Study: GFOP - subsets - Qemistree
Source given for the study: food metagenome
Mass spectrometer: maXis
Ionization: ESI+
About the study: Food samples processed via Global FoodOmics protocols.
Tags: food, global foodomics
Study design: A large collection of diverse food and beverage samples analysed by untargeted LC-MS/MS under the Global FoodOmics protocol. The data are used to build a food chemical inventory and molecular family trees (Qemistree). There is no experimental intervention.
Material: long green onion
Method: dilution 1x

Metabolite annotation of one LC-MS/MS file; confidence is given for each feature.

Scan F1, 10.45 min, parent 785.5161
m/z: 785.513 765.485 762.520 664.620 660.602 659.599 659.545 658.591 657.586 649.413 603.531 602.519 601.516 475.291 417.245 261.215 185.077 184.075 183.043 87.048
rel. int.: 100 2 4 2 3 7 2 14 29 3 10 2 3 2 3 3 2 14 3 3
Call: No annotation.

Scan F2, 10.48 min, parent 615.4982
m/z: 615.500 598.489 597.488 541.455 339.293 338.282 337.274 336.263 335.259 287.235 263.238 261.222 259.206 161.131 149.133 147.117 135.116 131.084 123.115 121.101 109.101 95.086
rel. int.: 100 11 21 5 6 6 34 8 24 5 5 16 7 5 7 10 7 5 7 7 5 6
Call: Best ion formula, uncertain: C39H67O5+.

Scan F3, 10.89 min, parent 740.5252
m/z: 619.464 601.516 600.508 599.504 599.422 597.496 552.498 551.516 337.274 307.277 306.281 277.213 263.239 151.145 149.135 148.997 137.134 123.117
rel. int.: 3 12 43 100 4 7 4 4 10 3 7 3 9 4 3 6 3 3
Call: Lipid: PE 36:4 (C41H74NO8P, [M+H]+).

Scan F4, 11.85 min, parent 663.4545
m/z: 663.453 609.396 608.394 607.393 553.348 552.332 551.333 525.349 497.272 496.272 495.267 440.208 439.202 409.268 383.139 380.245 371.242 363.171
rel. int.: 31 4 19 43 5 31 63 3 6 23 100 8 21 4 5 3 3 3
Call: Neutral formula C42H63O4P ([M+H]+); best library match Tris(2,4-di-tert-butylphenyl)phosphate, SMILES CC(C)(C)c1ccc(OP(=O)(Oc2ccc(C(C)(C)C)cc2C(C)(C)C)Oc2ccc(C(C)(C)C)cc2C(C)(C)C)c(C(C)(C)C)c1. Belongs to Organic acids and derivatives > Organic phosphoric acids and derivatives.
